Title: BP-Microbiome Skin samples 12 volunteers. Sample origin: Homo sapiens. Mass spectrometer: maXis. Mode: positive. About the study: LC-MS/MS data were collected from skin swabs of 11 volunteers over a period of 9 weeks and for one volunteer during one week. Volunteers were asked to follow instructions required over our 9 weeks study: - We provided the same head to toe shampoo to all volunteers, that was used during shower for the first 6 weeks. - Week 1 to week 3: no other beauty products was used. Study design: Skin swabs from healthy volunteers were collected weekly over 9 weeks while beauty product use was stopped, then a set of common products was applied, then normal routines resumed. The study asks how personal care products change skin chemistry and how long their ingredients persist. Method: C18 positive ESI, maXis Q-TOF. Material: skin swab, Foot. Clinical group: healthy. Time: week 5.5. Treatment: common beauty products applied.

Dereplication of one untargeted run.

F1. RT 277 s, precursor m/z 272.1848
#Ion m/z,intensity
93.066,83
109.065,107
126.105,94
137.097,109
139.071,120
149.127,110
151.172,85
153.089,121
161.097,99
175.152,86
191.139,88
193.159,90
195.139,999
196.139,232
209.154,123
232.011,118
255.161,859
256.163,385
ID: Ion C14H26NO4+, likely [M+NH4]+ of C14H22O4; structure open. Confidence 0.94.
Structure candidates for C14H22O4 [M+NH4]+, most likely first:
- CCC1(C(C)C)OC(=O)C(=C(C)OC(C)=O)C1C (16%)
- CC(C)(C)CC(C)(C)C1=CC(=O)OC1CC(=O)O (6%)
- CCC1(CC)OC(=O)C(=C(C)OC(C)=O)C1(C)C (5%)
- something else (73%)

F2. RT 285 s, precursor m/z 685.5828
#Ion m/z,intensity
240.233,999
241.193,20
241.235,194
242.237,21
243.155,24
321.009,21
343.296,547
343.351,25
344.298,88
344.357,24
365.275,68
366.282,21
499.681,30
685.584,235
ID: Composition C38H77N4O6+; not identified further. Confidence 0.97.

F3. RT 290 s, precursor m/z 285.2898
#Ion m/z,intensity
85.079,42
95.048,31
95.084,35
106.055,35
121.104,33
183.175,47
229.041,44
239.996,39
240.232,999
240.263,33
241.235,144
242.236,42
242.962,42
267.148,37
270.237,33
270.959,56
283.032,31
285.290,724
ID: Ion C17H37N2O+, likely [M+H]+ of C17H36N2O; structure open. Confidence 0.96.
Structure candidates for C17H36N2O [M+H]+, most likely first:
- N-[2-(dimethylamino)ethyl]tridecanamide, CCCCCCCCCCCCC(=O)NCCN(C)C (13%)
- N-[3-(Dimethylamino)propyl]dodecanamide, CCCCCCCCCCCC(=O)NCCCN(C)C (9%)
- N-[3-(ethylamino)propyl]dodecanamide, CCCCCCCCCCCC(=O)NCCCNCC (9%)
- something else (69%)

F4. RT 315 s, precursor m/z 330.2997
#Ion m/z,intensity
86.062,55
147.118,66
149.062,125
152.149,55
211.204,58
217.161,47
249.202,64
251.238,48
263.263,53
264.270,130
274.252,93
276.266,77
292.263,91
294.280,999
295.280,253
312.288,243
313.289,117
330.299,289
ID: Ion C19H40NO3+, likely [M+H]+ of C19H39NO3; structure open. Confidence 0.91.

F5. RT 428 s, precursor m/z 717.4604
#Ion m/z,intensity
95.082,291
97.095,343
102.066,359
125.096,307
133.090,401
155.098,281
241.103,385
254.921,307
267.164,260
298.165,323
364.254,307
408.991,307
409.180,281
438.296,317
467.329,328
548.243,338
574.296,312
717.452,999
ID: Unknown.

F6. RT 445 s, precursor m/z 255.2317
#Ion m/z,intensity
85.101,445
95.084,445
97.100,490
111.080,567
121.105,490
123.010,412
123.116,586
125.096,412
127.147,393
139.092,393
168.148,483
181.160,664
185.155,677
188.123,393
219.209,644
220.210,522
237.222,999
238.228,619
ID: Level 4: C16H31O2+.

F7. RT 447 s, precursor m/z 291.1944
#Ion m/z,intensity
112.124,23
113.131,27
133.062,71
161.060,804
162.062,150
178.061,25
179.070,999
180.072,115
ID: C18H26O3, seen as [M+H]+; assigned to Octinoxate, CCCCC(CC)COC(=O)C=Cc1ccc(OC)cc1. Class: Cinnamic acids and derivatives. Confidence 0.98.
Structure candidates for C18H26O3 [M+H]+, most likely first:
- Octinoxate, CCCCC(CC)COC(=O)C=Cc1ccc(OC)cc1 (98%)
- something else (2%)

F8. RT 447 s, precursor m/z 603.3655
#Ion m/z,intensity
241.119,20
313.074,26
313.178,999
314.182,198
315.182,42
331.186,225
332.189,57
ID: Composition C36H52NaO6+; not identified further. Confidence 0.99.
